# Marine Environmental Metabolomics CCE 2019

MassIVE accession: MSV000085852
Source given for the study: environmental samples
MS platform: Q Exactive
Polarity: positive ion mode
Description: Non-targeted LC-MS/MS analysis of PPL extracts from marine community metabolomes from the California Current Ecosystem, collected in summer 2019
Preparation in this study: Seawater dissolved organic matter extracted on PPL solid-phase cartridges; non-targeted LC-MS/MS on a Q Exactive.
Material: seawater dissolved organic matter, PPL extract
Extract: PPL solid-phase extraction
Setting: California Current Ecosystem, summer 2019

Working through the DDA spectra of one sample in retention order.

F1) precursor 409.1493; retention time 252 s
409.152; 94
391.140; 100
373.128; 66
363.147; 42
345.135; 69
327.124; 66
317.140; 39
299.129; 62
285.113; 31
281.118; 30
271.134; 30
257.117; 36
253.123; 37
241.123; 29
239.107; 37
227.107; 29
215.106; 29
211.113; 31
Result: Ion formula C20H25O9+; adduct and structure open. Estimated probability 1.00.

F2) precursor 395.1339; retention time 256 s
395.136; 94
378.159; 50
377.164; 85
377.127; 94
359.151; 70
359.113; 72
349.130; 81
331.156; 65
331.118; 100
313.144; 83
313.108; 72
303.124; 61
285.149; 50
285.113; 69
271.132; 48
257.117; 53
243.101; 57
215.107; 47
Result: Ion formula C19H23O9+; adduct and structure open. Estimated probability 1.00.

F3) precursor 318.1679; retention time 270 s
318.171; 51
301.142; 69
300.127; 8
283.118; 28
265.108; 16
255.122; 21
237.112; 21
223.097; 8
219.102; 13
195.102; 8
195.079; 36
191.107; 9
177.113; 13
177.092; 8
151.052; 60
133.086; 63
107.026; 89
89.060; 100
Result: Ion formula C12H29ClNO6+; adduct and structure open. Estimated probability 0.92.

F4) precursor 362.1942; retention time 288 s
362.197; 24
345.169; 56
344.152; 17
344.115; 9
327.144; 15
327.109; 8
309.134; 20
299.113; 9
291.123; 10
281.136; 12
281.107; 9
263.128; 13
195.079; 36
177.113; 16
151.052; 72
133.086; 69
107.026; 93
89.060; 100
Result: C14H33ClNO7+; most likely C14H29ClO7 as [M+NH4]+. No structure assigned. Estimated probability 0.90.
Structure candidates for C14H29ClO7 [M+NH4]+, most likely first: 0.43 OCCOCCOCCOCCOCCOCCOCCCl; 0.57 none of these

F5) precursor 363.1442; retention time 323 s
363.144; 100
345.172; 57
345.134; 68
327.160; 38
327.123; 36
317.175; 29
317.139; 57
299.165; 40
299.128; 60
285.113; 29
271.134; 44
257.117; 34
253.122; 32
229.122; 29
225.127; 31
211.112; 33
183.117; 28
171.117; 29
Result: Ion formula C19H23O7+; adduct and structure open. Estimated probability 0.99.

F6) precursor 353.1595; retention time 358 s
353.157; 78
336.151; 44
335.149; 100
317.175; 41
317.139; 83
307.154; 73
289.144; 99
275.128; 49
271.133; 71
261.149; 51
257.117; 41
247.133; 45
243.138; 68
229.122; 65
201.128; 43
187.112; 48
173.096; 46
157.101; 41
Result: No annotation.

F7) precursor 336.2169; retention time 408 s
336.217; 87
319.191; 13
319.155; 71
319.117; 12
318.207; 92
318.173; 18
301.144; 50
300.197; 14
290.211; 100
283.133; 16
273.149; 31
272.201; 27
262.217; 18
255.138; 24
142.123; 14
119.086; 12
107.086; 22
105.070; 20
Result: Ion formula C19H30NO4+; adduct and structure open. Estimated probability 1.00.

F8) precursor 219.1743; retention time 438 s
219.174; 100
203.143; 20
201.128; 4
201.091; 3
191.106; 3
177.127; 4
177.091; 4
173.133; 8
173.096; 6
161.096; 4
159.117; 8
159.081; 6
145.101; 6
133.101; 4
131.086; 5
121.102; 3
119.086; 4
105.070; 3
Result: Ion formula C15H23O+; adduct and structure open. Estimated probability 1.00.
Structure candidates for C15H24O2 [M+H-H2O]+, most likely first: 0.16 3,5-Di-tert-butyl-4-hydroxybenzyl alcohol, CC(C)(C)c1cc(CO)cc(C(C)(C)C)c1O; 0.06 Geranyl tiglate, CC=C(C)C(=O)OCC=C(C)CCC=C(C)C; 0.78 none of these

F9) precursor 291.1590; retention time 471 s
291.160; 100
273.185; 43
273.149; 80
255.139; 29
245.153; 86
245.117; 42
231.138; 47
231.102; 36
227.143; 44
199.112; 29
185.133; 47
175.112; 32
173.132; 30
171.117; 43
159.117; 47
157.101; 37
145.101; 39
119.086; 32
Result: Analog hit: artemisinin | CC1CCC2C(C)C(=O)OC3OC4(C)CCC1C32OO4 | [M+H-H2O]+ | delta +26.0157 | +C2H2. 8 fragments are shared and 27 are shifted. Ion formula C17H23O4+. The scaffold is a hypothesis.

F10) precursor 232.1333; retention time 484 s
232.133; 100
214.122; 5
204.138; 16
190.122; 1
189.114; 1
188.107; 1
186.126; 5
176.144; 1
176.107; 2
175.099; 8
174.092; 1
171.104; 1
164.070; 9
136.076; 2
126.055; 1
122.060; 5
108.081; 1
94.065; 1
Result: Ion formula C14H18NO2+; adduct and structure open. Estimated probability 1.00.

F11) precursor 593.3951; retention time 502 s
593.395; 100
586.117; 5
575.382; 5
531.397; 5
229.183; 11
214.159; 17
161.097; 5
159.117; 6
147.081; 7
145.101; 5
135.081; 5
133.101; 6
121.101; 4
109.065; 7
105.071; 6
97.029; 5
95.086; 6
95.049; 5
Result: Precursor ion composition C36H53N2O5+; no structure assigned.

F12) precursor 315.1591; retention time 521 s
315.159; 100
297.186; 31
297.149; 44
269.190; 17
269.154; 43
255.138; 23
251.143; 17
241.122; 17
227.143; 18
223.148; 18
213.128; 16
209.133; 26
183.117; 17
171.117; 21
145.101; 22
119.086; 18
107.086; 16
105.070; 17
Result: Ion formula C19H23O4+; adduct and structure open. Estimated probability 1.00.

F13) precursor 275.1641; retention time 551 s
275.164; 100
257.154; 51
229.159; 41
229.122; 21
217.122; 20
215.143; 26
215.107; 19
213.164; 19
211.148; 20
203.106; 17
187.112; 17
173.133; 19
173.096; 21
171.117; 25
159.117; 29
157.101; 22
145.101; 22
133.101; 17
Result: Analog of Damsin (C=C1C(=O)OC2C1CCC(C)C1CCC(=O)C12C); mass difference +26.0157, +C2H2. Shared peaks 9, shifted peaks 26. Likely C17H22O3, observed as [M+H]+. The scaffold is a hypothesis.

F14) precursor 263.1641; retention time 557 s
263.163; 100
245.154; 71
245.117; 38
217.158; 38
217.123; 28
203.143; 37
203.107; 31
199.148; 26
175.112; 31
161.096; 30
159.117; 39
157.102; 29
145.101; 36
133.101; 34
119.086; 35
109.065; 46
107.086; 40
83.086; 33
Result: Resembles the [M+H]+ spectrum of parthenolide (C=C1C(=O)OC2C1CCC(C)=CCCC1(C)OC21, m/z 249.1485); the precursor differs by +CH2. (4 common, 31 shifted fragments) Formula C16H22O3, [M+H]+. Reads as one more CH2 (methylated form or homolog). The link is tentative.

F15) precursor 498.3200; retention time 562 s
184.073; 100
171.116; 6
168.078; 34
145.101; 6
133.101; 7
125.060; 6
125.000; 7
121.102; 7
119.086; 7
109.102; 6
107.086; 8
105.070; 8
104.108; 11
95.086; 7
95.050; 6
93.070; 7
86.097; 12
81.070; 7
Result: C23H49NO8P+; most likely C23H48NO8P as [M+H]+. No structure assigned. Likely class: Glycerophospholipids. Estimated probability 0.92.

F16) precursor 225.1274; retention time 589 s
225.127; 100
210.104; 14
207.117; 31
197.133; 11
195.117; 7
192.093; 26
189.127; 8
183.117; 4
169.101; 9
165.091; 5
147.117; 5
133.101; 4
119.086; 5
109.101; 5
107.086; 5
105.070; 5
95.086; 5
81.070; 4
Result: Ion formula C16H17O+; adduct and structure open. Estimated probability 0.99.

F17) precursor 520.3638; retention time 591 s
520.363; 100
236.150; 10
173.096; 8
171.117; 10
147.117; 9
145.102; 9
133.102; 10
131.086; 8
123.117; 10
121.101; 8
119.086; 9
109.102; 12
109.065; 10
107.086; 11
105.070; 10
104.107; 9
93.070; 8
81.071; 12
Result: Ion formula probably C30H50NO6+. Estimated probability 0.84.

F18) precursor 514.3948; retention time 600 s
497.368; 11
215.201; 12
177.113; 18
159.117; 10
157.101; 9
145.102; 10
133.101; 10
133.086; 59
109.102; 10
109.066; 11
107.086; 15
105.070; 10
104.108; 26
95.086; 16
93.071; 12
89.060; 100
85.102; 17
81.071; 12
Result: Ion formula C25H56NO9+; adduct and structure open. Estimated probability 1.00.

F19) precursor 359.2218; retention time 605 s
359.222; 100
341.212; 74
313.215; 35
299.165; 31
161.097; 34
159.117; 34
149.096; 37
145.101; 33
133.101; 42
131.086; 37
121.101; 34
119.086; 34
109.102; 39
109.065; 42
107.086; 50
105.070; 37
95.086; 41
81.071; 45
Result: Ion formula C22H31O4+; adduct and structure open. Estimated probability 1.00.
Structure candidates, most likely first: 0.16 Canrenoic acid, CC12CCC(=O)C=C1C=CC1C2CCC2(C)C1CCC2(O)CCC(=O)O as [M+H]+; 0.04 Indoxamycin F, C=C1C(O)C(C)(C=CC(=O)O)C2C(C)=CC3(C)C(C(C)=CC)OC1C23C as [M+H]+; 0.03 Indoxamycin E, CC(=CCO)C1OC2C(C)=CC(C)(C=CC(=O)O)C3C(C)=CC1(C)C23C as [M+H]+; 0.03 CC1=C(C(C)OC=O)C2CC3OC34C(O)C(C(C)C)CC3OC34C2(C)CC1 as [M+H-H2O]+; 0.74 none of these

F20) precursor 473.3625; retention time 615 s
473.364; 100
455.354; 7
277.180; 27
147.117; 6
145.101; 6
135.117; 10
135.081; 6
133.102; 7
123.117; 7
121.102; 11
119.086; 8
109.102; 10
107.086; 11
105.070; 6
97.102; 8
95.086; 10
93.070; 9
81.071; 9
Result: Ion formula C30H49O4+; adduct and structure open. Estimated probability 1.00.

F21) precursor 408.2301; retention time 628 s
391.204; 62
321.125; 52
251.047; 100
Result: C22H35NO4P+; most likely C22H31O4P as [M+NH4]+. No structure assigned. Estimated probability 0.94.

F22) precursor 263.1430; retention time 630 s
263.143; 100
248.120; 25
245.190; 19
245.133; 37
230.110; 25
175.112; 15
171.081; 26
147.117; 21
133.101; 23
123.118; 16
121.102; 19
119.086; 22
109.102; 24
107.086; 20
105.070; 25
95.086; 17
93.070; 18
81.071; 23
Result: Ion formula C19H19O+; adduct and structure open. Estimated probability 0.99.

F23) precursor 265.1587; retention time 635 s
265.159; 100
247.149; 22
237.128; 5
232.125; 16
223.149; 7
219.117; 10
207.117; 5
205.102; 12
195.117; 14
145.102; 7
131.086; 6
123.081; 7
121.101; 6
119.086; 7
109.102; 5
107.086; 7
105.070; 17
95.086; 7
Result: Ion formula C19H21O+; adduct and structure open. Estimated probability 0.99.

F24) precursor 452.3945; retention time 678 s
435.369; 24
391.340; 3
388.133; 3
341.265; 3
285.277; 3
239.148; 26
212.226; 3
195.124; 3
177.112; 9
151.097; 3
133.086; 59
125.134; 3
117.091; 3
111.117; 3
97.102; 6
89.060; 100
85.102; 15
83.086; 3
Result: C24H54NO6+; most likely C24H50O6 as [M+NH4]+. No structure assigned. Estimated probability 0.96.
Structure candidates for C24H50O6 [M+NH4]+, most likely first: 0.54 CCCCCCCCCCCCCCOCCOCCOCCOCCOCCO; 0.46 none of these

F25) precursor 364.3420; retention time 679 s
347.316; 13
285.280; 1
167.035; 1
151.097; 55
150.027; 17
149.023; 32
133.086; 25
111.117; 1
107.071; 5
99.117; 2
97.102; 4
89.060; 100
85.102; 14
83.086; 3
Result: C20H46NO4+; most likely C20H42O4 as [M+NH4]+. No structure assigned. Estimated probability 0.92.
Structure candidates for C20H42O4 [M+NH4]+, most likely first: 0.30 2-[2-(2-tetradecoxyethoxy)ethoxy]ethanol, CCCCCCCCCCCCCCOCCOCCOCCO; 0.70 none of these

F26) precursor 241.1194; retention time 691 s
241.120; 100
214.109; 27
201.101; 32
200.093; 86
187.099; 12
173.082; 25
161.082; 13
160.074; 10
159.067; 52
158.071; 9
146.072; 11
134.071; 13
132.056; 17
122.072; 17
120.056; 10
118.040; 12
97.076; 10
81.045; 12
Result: Ion formula C12H13N6+; adduct and structure open. Another ion of the same compound would help confirm this. Estimated probability 0.98.

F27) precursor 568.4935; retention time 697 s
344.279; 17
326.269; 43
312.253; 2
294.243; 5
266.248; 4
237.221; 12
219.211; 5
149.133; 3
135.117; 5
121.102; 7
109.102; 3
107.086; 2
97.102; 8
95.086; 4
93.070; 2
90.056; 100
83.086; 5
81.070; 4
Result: Ion formula C34H66NO5+; adduct and structure open. Estimated probability 1.00.
